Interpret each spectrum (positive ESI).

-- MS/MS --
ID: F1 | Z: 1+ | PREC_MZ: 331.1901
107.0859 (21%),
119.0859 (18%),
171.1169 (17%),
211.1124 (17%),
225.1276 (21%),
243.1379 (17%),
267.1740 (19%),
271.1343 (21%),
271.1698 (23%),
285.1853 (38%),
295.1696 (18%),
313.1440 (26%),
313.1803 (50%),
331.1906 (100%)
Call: Ion formula C20H27O4+; adduct and structure open. Confidence 1.00. It comes off at 513 s.
Peak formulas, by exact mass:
  107.0859 C8H11+
  119.0859 C9H11+
  171.1169 C13H15+
  211.1124 C15H15O+
  225.1276 C16H17O+
  243.1379 C16H19O2+ loss of C4H8O2
  267.1740 C19H23O+ loss of CH2O2 + H2O
  271.1698 C18H23O2+ loss of C2H4O2
  285.1853 C19H25O2+ loss of CH2O2
  295.1696 C20H23O2+ loss of 2 H2O
  313.1803 C20H25O3+ loss of H2O
  331.1906 C20H27O4+ precursor

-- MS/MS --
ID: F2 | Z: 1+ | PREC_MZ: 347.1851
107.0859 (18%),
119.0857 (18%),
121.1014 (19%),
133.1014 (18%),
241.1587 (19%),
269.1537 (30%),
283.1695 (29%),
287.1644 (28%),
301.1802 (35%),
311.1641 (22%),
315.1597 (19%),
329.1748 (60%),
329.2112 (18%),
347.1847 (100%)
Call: Ion formula C20H27O5+; adduct and structure open. Confidence 1.00. It comes off at 513 s.
Peak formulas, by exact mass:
  107.0859 C8H11+
  119.0857 C9H11+
  241.1587 C17H21O+
  269.1537 C18H21O2+ loss of C2H6O3
  283.1695 C19H23O2+ loss of CH2O2 + H2O
  287.1644 C18H23O3+ loss of C2H4O2
  301.1802 C19H25O3+ loss of CH2O2
  311.1641 C20H23O3+ loss of 2 H2O
  315.1597 C19H23O4+ loss of CH4O
  329.1748 C20H25O4+ loss of H2O
  347.1847 C20H27O5+ precursor

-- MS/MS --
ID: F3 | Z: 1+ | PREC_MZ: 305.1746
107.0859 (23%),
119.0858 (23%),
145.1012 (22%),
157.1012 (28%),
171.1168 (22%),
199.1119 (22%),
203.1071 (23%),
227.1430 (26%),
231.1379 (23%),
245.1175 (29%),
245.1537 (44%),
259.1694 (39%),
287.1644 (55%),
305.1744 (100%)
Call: Ion formula C18H25O4+; adduct and structure open. Confidence 1.00. It comes off at 514 s.
Peak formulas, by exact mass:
  107.0859 C8H11+
  119.0858 C9H11+
  157.1012 C12H13+
  171.1168 C13H15+
  199.1119 C14H15O+
  203.1071 C13H15O2+
  227.1430 C16H19O+ loss of C2H6O3
  231.1379 C15H19O2+ loss of C3H6O2
  245.1175 C15H17O3+ loss of C3H8O
  245.1537 C16H21O2+ loss of C2H4O2
  259.1694 C17H23O2+ loss of CH2O2
  287.1644 C18H23O3+ loss of H2O
  305.1744 C18H25O4+ precursor

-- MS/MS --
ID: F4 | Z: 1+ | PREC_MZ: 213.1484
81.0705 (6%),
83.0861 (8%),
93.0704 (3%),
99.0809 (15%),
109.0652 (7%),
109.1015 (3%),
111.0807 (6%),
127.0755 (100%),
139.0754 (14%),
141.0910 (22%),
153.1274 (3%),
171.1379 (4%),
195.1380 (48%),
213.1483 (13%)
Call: Ion formula C12H21O3+; adduct and structure open. Confidence 1.00. It comes off at 514 s.
Peak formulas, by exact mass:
  81.0705 C6H9+
  83.0861 C6H11+
  99.0809 C6H11O+
  109.0652 C7H9O+
  111.0807 C7H11O+
  127.0755 C7H11O2+ loss of C5H10O
  139.0754 C8H11O2+ loss of C4H10O
  141.0910 C8H13O2+ loss of C4H8O
  171.1379 C10H19O2+ loss of C2H2O
  195.1380 C12H19O2+ loss of H2O
  213.1483 C12H21O3+ precursor

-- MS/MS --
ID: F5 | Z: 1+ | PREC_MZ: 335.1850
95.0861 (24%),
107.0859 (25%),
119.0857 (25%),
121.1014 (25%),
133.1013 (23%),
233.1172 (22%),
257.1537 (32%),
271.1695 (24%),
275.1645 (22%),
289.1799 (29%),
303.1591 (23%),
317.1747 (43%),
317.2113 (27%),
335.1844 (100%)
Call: Ion formula C19H27O5+; adduct and structure open. Confidence 1.00. It comes off at 514 s.
Peak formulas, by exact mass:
  95.0861 C7H11+
  107.0859 C8H11+
  119.0857 C9H11+
  233.1172 C14H17O3+
  257.1537 C17H21O2+ loss of C2H6O3
  271.1695 C18H23O2+ loss of CH2O2 + H2O
  275.1645 C17H23O3+ loss of C2H4O2
  289.1799 C18H25O3+ loss of CH2O2
  303.1591 C18H23O4+ loss of CH4O
  317.1747 C19H25O4+ loss of H2O
  335.1844 C19H27O5+ precursor

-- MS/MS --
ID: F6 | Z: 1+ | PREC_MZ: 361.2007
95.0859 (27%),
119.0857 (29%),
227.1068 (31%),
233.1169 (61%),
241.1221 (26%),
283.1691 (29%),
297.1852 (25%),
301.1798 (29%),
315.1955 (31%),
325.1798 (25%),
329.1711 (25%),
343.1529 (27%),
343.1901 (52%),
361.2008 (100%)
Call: Ion formula C21H29O5+; adduct and structure open. Confidence 1.00. It comes off at 515 s.
Peak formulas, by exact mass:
  95.0859 C7H11+
  119.0857 C9H11+
  227.1068 C15H15O2+
  233.1169 C14H17O3+
  241.1221 C16H17O2+
  283.1691 C19H23O2+ loss of C2H6O3
  297.1852 C20H25O2+ loss of CH2O2 + H2O
  301.1798 C19H25O3+ loss of C2H4O2
  315.1955 C20H27O3+ loss of CH2O2
  325.1798 C21H25O3+ loss of 2 H2O
  343.1901 C21H27O4+ loss of H2O
  361.2008 C21H29O5+ precursor

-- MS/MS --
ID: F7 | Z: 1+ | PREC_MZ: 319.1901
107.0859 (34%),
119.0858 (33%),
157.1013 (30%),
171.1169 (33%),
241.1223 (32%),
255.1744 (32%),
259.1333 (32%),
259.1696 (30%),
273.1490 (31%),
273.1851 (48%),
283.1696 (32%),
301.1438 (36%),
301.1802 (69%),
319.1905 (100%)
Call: Ion formula C19H27O4+; adduct and structure open. Confidence 0.98. It comes off at 516 s.
Peak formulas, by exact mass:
  107.0859 C8H11+
  119.0858 C9H11+
  157.1013 C12H13+
  171.1169 C13H15+
  241.1223 C16H17O2+ loss of C3H10O2
  255.1744 C18H23O+ loss of CH2O2 + H2O
  259.1333 C16H19O3+ loss of C3H8O
  259.1696 C17H23O2+ loss of C2H4O2
  273.1490 C17H21O3+ loss of C2H6O
  273.1851 C18H25O2+ loss of CH2O2
  283.1696 C19H23O2+ loss of 2 H2O
  301.1802 C19H25O3+ loss of H2O
  319.1905 C19H27O4+ precursor

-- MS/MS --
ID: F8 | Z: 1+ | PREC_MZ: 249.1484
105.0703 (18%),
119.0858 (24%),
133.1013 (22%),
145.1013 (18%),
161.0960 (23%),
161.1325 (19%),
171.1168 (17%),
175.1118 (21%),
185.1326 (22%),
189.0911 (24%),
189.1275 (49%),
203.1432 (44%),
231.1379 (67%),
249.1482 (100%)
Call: Ion formula C15H21O3+; adduct and structure open. Confidence 1.00. It comes off at 517 s.
Peak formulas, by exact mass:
  105.0703 C8H9+
  119.0858 C9H11+
  161.1325 C12H17+ loss of C3H4O3
  171.1168 C13H15+ loss of C2H6O3
  175.1118 C12H15O+ loss of C3H6O2
  185.1326 C14H17+ loss of CH2O2 + H2O
  189.0911 C12H13O2+ loss of C3H8O
  189.1275 C13H17O+ loss of C2H4O2
  203.1432 C14H19O+ loss of CH2O2
  231.1379 C15H19O2+ loss of H2O
  249.1482 C15H21O3+ precursor

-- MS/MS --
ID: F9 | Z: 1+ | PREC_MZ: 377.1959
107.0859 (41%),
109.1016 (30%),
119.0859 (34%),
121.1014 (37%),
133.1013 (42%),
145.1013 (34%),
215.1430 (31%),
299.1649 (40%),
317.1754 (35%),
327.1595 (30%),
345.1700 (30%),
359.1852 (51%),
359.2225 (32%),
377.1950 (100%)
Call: Ion C21H29O6+, likely [M+H]+ of C21H28O6; structure open. Confidence 0.89. It comes off at 517 s.
Peak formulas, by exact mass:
  107.0859 C8H11+
  109.1016 C8H13+
  119.0859 C9H11+
  215.1430 C15H19O+
  299.1649 C19H23O3+ loss of C2H6O3
  317.1754 C19H25O4+ loss of C2H4O2
  327.1595 C20H23O4+ loss of CH6O2
  345.1700 C20H25O5+ loss of CH4O
  359.1852 C21H27O5+ loss of H2O
  377.1950 C21H29O6+ precursor

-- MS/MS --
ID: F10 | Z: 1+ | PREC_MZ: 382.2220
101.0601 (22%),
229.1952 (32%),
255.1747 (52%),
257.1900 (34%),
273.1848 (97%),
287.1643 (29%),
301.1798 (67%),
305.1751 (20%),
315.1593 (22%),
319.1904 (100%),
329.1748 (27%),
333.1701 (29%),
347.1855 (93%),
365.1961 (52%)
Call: Ion C20H32NO6+, likely [M+NH4]+ of C20H28O6; structure open. Confidence 0.98. It comes off at 518 s.
Peak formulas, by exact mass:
  101.0601 C5H9O2+
  229.1952 C17H25+
  255.1747 C18H23O+
  257.1900 C18H25O+
  273.1848 C18H25O2+
  287.1643 C18H23O3+ loss of C2H9NO3
  301.1798 C19H25O3+ loss of CH7NO3
  305.1751 C18H25O4+ loss of C2H7NO2
  315.1593 C19H23O4+ loss of CH9NO2
  319.1904 C19H27O4+ loss of CH5NO2
  329.1748 C20H25O4+ loss of 2 H2O + NH3
  333.1701 C19H25O5+ loss of CH7NO
  347.1855 C20H27O5+ loss of H2O + NH3
  365.1961 C20H29O6+ loss of NH3

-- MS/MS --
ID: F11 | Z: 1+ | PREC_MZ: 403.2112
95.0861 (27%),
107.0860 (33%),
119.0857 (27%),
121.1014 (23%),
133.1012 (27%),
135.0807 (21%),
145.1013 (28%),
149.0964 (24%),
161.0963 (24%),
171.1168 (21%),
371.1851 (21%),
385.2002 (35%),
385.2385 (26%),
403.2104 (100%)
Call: Ion formula C23H31O6+; adduct and structure open. Confidence 1.00. It comes off at 518 s.
Peak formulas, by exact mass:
  95.0861 C7H11+
  107.0860 C8H11+
  119.0857 C9H11+
  171.1168 C13H15+
  371.1851 C22H27O5+ loss of CH4O
  385.2002 C23H29O5+ loss of H2O
  403.2104 C23H31O6+ precursor

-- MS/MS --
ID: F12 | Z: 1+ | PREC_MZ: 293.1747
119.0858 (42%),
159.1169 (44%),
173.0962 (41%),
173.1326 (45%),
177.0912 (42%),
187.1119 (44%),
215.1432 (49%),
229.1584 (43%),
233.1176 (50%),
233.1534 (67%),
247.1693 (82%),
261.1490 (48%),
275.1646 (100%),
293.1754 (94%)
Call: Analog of parthenolide (C=C1C(=O)OC2C1CCC(C)=CCCC1(C)OC21); mass difference +44.0262, +C2H4O. (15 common, 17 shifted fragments) Likely C17H24O4, observed as [M+H]+. The formula is firmer than the structure. It comes off at 518 s.
Peak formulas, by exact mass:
  119.0858 C9H11+
  177.0912 C11H13O2+
  187.1119 C13H15O+
  215.1432 C15H19O+ loss of C2H6O3
  229.1584 C16H21O+ loss of CH2O2 + H2O
  233.1176 C14H17O3+ loss of C3H8O
  233.1534 C15H21O2+ loss of C2H4O2
  247.1693 C16H23O2+ loss of CH2O2
  275.1646 C17H23O3+ loss of H2O
  293.1754 C17H25O4+ precursor

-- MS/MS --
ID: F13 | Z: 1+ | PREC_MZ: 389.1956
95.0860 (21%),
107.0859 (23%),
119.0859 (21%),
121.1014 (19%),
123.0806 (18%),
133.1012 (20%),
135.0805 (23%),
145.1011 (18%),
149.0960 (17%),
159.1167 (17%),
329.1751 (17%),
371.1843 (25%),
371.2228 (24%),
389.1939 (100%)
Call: Ion formula C22H29O6+; adduct and structure open. Confidence 1.00. It comes off at 519 s.
Peak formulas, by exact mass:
  95.0860 C7H11+
  107.0859 C8H11+
  119.0859 C9H11+
  329.1751 C20H25O4+ loss of C2H4O2
  371.1843 C22H27O5+ loss of H2O
  389.1939 C22H29O6+ precursor

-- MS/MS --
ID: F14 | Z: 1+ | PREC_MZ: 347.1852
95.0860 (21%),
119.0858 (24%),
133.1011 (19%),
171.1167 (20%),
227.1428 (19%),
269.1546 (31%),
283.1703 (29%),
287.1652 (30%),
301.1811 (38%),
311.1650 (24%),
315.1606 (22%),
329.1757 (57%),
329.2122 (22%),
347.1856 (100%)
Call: Ion formula C20H27O5+; adduct and structure open. Confidence 1.00. It comes off at 519 s.
Peak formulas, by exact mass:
  95.0860 C7H11+
  119.0858 C9H11+
  171.1167 C13H15+
  227.1428 C16H19O+
  269.1546 C18H21O2+ loss of C2H6O3
  283.1703 C19H23O2+ loss of CH2O2 + H2O
  287.1652 C18H23O3+ loss of C2H4O2
  311.1650 C20H23O3+ loss of 2 H2O
  329.1757 C20H25O4+ loss of H2O
  347.1856 C20H27O5+ precursor

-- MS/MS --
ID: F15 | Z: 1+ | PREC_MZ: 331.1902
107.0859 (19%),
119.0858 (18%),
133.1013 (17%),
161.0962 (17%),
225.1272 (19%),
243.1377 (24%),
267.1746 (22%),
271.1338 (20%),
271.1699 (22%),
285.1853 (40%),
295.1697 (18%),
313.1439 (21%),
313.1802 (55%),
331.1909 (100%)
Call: Ion formula C20H27O4+; adduct and structure open. Confidence 0.99. It comes off at 519 s.
Peak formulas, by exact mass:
  107.0859 C8H11+
  119.0858 C9H11+
  225.1272 C16H17O+
  243.1377 C16H19O2+ loss of C4H8O2
  267.1746 C19H23O+ loss of CH2O2 + H2O
  271.1338 C17H19O3+ loss of C3H8O
  271.1699 C18H23O2+ loss of C2H4O2
  285.1853 C19H25O2+ loss of CH2O2
  295.1697 C20H23O2+ loss of 2 H2O
  313.1802 C20H25O3+ loss of H2O
  331.1909 C20H27O4+ precursor

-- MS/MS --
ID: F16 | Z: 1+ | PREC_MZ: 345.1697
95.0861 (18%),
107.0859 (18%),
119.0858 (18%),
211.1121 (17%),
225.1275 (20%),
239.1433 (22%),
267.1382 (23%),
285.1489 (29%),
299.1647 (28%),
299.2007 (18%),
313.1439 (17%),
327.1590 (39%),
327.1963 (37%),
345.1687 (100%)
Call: Ion formula C20H25O5+; adduct and structure open. Confidence 1.00. It comes off at 520 s.
Peak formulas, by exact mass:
  95.0861 C7H11+
  107.0859 C8H11+
  119.0858 C9H11+
  211.1121 C15H15O+
  225.1275 C16H17O+
  239.1433 C17H19O+
  267.1382 C18H19O2+ loss of C2H6O3
  285.1489 C18H21O3+ loss of C2H4O2
  299.1647 C19H23O3+ loss of CH2O2
  313.1439 C19H21O4+ loss of CH4O
  327.1590 C20H23O4+ loss of H2O
  345.1687 C20H25O5+ precursor

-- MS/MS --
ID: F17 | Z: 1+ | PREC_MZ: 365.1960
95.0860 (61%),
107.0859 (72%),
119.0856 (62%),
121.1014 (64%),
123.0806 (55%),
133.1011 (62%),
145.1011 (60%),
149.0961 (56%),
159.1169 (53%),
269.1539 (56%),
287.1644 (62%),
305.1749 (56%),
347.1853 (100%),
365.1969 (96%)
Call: Ion formula C20H29O6+; adduct and structure open. Confidence 0.99. It comes off at 520 s.
Peak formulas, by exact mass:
  95.0860 C7H11+
  107.0859 C8H11+
  119.0856 C9H11+
  269.1539 C18H21O2+ loss of C2H8O4
  287.1644 C18H23O3+ loss of C2H6O3
  305.1749 C18H25O4+ loss of C2H4O2
  347.1853 C20H27O5+ loss of H2O
  365.1969 C20H29O6+ precursor

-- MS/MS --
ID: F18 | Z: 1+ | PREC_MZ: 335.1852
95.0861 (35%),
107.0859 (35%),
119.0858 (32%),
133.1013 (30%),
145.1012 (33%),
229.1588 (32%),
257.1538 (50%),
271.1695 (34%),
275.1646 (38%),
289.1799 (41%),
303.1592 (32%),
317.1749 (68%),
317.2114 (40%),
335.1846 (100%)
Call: Ion formula C19H27O5+; adduct and structure open. Confidence 1.00. It comes off at 520 s.
Peak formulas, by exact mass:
  95.0861 C7H11+
  107.0859 C8H11+
  119.0858 C9H11+
  229.1588 C16H21O+
  257.1538 C17H21O2+ loss of C2H6O3
  271.1695 C18H23O2+ loss of CH2O2 + H2O
  275.1646 C17H23O3+ loss of C2H4O2
  289.1799 C18H25O3+ loss of CH2O2
  303.1592 C18H23O4+ loss of CH4O
  317.1749 C19H25O4+ loss of H2O
  335.1846 C19H27O5+ precursor

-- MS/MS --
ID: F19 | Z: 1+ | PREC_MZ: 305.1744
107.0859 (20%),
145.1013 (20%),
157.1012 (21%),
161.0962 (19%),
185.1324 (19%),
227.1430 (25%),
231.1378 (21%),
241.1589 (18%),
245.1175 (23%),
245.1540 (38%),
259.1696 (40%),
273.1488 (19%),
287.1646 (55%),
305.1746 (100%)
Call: Ion formula C18H25O4+; adduct and structure open. Confidence 1.00. It comes off at 521 s.
Peak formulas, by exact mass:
  107.0859 C8H11+
  157.1012 C12H13+
  185.1324 C14H17+
  227.1430 C16H19O+ loss of C2H6O3
  231.1378 C15H19O2+ loss of C3H6O2
  241.1589 C17H21O+ loss of CH2O2 + H2O
  245.1175 C15H17O3+ loss of C3H8O
  245.1540 C16H21O2+ loss of C2H4O2
  259.1696 C17H23O2+ loss of CH2O2
  273.1488 C17H21O3+ loss of CH4O
  287.1646 C18H23O3+ loss of H2O
  305.1746 C18H25O4+ precursor

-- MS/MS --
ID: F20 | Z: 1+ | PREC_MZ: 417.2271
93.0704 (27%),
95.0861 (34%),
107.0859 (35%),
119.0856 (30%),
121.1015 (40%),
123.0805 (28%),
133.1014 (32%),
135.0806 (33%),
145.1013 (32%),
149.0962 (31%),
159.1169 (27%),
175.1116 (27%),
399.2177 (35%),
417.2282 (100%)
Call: Ion formula C24H33O6+; adduct and structure open. Confidence 1.00. It comes off at 521 s.
Peak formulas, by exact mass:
  93.0704 C7H9+
  95.0861 C7H11+
  107.0859 C8H11+
  119.0856 C9H11+
  175.1116 C12H15O+
  399.2177 C24H31O5+ loss of H2O
  417.2282 C24H33O6+ precursor

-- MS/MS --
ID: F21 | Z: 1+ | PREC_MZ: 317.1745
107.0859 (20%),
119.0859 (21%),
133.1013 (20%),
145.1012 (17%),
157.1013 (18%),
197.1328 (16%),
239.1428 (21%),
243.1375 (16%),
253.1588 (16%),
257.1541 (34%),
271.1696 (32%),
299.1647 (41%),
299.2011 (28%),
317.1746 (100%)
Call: Ion formula C19H25O4+; adduct and structure open. Confidence 1.00. It comes off at 522 s.
Peak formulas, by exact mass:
  107.0859 C8H11+
  119.0859 C9H11+
  157.1013 C12H13+
  197.1328 C15H17+
  239.1428 C17H19O+ loss of C2H6O3
  243.1375 C16H19O2+ loss of C3H6O2
  253.1588 C18H21O+ loss of CH2O2 + H2O
  257.1541 C17H21O2+ loss of C2H4O2
  271.1696 C18H23O2+ loss of CH2O2
  299.1647 C19H23O3+ loss of H2O
  317.1746 C19H25O4+ precursor

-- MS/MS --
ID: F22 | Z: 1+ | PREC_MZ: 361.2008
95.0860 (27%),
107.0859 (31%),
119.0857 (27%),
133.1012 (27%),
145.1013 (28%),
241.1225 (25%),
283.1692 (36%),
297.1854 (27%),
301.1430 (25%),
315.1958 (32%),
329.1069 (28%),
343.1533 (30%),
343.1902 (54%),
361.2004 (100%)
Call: Ion formula C21H29O5+; adduct and structure open. Confidence 1.00. It comes off at 522 s.
Peak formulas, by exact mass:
  95.0860 C7H11+
  107.0859 C8H11+
  119.0857 C9H11+
  241.1225 C16H17O2+
  283.1692 C19H23O2+ loss of C2H6O3
  297.1854 C20H25O2+ loss of CH2O2 + H2O
  301.1430 C18H21O4+ loss of C3H8O
  315.1958 C20H27O3+ loss of CH2O2
  343.1902 C21H27O4+ loss of H2O
  361.2004 C21H29O5+ precursor

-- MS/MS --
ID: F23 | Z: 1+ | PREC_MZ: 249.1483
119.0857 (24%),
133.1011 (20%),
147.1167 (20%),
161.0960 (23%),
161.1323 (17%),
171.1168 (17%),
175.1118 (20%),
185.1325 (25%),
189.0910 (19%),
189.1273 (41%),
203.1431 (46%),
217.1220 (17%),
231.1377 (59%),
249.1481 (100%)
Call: Ion formula C15H21O3+; adduct and structure open. Confidence 1.00. It comes off at 523 s.
Peak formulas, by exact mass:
  119.0857 C9H11+
  147.1167 C11H15+
  161.1323 C12H17+ loss of C3H4O3
  171.1168 C13H15+ loss of C2H6O3
  175.1118 C12H15O+ loss of C3H6O2
  185.1325 C14H17+ loss of CH2O2 + H2O
  189.0910 C12H13O2+ loss of C3H8O
  189.1273 C13H17O+ loss of C2H4O2
  203.1431 C14H19O+ loss of CH2O2
  217.1220 C14H17O2+ loss of CH4O
  231.1377 C15H19O2+ loss of H2O
  249.1481 C15H21O3+ precursor

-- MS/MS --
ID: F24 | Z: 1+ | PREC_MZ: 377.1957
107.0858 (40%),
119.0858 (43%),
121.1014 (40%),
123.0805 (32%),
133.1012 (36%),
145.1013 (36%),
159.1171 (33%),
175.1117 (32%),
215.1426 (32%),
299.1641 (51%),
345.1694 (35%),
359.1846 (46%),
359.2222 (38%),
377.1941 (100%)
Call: Ion C21H29O6+, likely [M+H]+ of C21H28O6; structure open. Confidence 0.88. It comes off at 523 s.
Peak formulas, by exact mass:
  107.0858 C8H11+
  119.0858 C9H11+
  175.1117 C12H15O+
  215.1426 C15H19O+
  299.1641 C19H23O3+ loss of C2H6O3
  345.1694 C20H25O5+ loss of CH4O
  359.1846 C21H27O5+ loss of H2O
  377.1941 C21H29O6+ precursor

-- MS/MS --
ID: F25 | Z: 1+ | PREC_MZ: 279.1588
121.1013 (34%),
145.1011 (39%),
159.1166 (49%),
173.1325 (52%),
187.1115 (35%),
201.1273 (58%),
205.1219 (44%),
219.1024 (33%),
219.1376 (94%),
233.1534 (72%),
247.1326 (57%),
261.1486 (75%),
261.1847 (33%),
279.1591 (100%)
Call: Ion C16H23O4+, likely [M+H]+ of C16H22O4; structure open. Confidence 0.91. It comes off at 523 s.
Peak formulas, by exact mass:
  173.1325 C13H17+
  187.1115 C13H15O+ loss of C3H8O3
  201.1273 C14H17O+ loss of C2H6O3
  205.1219 C13H17O2+ loss of C3H6O2
  219.1024 C13H15O3+ loss of C3H8O
  219.1376 C14H19O2+ loss of C2H4O2
  233.1534 C15H21O2+ loss of CH2O2
  247.1326 C15H19O3+ loss of CH4O
  261.1486 C16H21O3+ loss of H2O
  279.1591 C16H23O4+ precursor

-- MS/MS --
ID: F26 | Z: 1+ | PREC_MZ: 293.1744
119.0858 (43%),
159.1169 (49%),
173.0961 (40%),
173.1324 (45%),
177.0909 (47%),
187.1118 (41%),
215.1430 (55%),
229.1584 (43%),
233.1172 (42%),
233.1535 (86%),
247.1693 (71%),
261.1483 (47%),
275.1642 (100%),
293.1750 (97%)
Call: Level 3: related to the [M+H]+ ion of parthenolide, C=C1C(=O)OC2C1CCC(C)=CCCC1(C)OC21, with +C2H4O (+44.0262 Da). 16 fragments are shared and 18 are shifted. So [M+H]+ of C17H24O4. The scaffold is a hypothesis. It comes off at 524 s.
Peak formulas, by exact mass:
  119.0858 C9H11+
  177.0909 C11H13O2+
  187.1118 C13H15O+
  215.1430 C15H19O+ loss of C2H6O3
  229.1584 C16H21O+ loss of CH2O2 + H2O
  233.1172 C14H17O3+ loss of C3H8O
  233.1535 C15H21O2+ loss of C2H4O2
  247.1693 C16H23O2+ loss of CH2O2
  275.1642 C17H23O3+ loss of H2O
  293.1750 C17H25O4+ precursor

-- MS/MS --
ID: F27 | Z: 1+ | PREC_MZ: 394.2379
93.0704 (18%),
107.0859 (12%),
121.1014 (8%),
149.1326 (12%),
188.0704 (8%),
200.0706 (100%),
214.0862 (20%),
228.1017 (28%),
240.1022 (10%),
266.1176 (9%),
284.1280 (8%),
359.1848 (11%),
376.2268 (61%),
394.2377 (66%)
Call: Ion formula C25H32NO3+; adduct and structure open. Confidence 1.00. It comes off at 524 s.
Peak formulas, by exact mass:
  93.0704 C7H9+
  107.0859 C8H11+
  149.1326 C11H17+
  188.0704 C11H10NO2+
  200.0706 C12H10NO2+
  214.0862 C13H12NO2+
  228.1017 C14H14NO2+
  240.1022 C15H14NO2+
  266.1176 C17H16NO2+
  284.1280 C17H18NO3+
  376.2268 C25H30NO2+ loss of H2O
  394.2377 C25H32NO3+ precursor

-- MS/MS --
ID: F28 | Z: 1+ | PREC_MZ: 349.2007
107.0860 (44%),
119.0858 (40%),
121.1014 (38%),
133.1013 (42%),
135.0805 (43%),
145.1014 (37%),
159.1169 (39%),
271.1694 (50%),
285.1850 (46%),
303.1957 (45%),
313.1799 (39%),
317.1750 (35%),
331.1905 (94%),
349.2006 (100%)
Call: Ion C20H29O5+, likely [M+H]+ of C20H28O5; structure open. Confidence 0.72. It comes off at 525 s.
Peak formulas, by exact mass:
  107.0860 C8H11+
  119.0858 C9H11+
  271.1694 C18H23O2+ loss of C2H6O3
  285.1850 C19H25O2+ loss of CH2O2 + H2O
  303.1957 C19H27O3+ loss of CH2O2
  313.1799 C20H25O3+ loss of 2 H2O
  317.1750 C19H25O4+ loss of CH4O
  331.1905 C20H27O4+ loss of H2O
  349.2006 C20H29O5+ precursor

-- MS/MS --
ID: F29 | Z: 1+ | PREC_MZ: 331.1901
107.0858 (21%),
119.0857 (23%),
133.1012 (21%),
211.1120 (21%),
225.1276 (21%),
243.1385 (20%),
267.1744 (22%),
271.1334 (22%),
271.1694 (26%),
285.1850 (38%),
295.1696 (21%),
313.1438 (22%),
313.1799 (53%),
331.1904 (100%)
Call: Ion formula C20H27O4+; adduct and structure open. Confidence 0.99. It comes off at 525 s.
Peak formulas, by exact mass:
  107.0858 C8H11+
  119.0857 C9H11+
  211.1120 C15H15O+
  225.1276 C16H17O+
  243.1385 C16H19O2+ loss of C4H8O2
  267.1744 C19H23O+ loss of CH2O2 + H2O
  271.1334 C17H19O3+ loss of C3H8O
  271.1694 C18H23O2+ loss of C2H4O2
  285.1850 C19H25O2+ loss of CH2O2
  295.1696 C20H23O2+ loss of 2 H2O
  313.1799 C20H25O3+ loss of H2O
  331.1904 C20H27O4+ precursor

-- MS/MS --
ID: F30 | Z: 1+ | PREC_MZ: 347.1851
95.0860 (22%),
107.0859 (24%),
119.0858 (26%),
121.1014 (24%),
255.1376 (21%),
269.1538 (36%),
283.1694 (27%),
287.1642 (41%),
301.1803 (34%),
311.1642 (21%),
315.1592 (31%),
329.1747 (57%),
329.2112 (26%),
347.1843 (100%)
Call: Ion formula C20H27O5+; adduct and structure open. Confidence 1.00. It comes off at 525 s.
Peak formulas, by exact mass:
  95.0860 C7H11+
  107.0859 C8H11+
  119.0858 C9H11+
  255.1376 C17H19O2+ loss of C3H8O3
  269.1538 C18H21O2+ loss of C2H6O3
  283.1694 C19H23O2+ loss of CH2O2 + H2O
  287.1642 C18H23O3+ loss of C2H4O2
  301.1803 C19H25O3+ loss of CH2O2
  311.1642 C20H23O3+ loss of 2 H2O
  315.1592 C19H23O4+ loss of CH4O
  329.1747 C20H25O4+ loss of H2O
  347.1843 C20H27O5+ precursor

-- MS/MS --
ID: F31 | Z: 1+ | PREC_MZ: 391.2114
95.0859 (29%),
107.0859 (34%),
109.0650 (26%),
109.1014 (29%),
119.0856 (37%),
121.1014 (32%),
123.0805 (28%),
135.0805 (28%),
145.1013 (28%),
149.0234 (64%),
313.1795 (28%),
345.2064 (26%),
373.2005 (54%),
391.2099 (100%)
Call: Ion C22H31O6+, likely [M+H]+ of C22H30O6; structure open. Confidence 0.88. It comes off at 526 s.
Peak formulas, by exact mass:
  95.0859 C7H11+
  107.0859 C8H11+
  109.0650 C7H9O+
  109.1014 C8H13+
  119.0856 C9H11+
  149.0234 C8H5O3+
  313.1795 C20H25O3+ loss of C2H6O3
  345.2064 C21H29O4+ loss of CH2O2
  373.2005 C22H29O5+ loss of H2O
  391.2099 C22H31O6+ precursor

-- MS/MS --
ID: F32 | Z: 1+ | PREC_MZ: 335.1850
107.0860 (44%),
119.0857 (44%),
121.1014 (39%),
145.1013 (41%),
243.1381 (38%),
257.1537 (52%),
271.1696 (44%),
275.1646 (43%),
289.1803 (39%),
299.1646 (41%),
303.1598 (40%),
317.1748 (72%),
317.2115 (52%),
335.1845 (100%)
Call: Ion formula C19H27O5+; adduct and structure open. Confidence 1.00. It comes off at 526 s.
Peak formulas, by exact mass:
  107.0860 C8H11+
  119.0857 C9H11+
  243.1381 C16H19O2+ loss of C3H8O3
  257.1537 C17H21O2+ loss of C2H6O3
  271.1696 C18H23O2+ loss of CH2O2 + H2O
  275.1646 C17H23O3+ loss of C2H4O2
  289.1803 C18H25O3+ loss of CH2O2
  299.1646 C19H23O3+ loss of 2 H2O
  303.1598 C18H23O4+ loss of CH4O
  317.1748 C19H25O4+ loss of H2O
  335.1845 C19H27O5+ precursor

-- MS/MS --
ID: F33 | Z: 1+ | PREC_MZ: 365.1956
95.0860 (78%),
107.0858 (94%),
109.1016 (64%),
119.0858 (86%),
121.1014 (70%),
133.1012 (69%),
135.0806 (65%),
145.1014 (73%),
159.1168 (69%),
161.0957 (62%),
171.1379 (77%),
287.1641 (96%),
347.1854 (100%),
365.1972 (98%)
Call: Ion formula C20H29O6+; adduct and structure open. Confidence 1.00. It comes off at 527 s.
Peak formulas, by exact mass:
  95.0860 C7H11+
  107.0858 C8H11+
  109.1016 C8H13+
  119.0858 C9H11+
  171.1379 C10H19O2+
  287.1641 C18H23O3+ loss of C2H6O3
  347.1854 C20H27O5+ loss of H2O
  365.1972 C20H29O6+ precursor

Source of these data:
Source given for the study: environmental samples
Instrument: Q Exactive
Preparation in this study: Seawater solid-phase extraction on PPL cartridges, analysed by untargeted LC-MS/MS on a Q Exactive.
Extract: PPL solid-phase extraction
Material: coastal sea water DOM
Data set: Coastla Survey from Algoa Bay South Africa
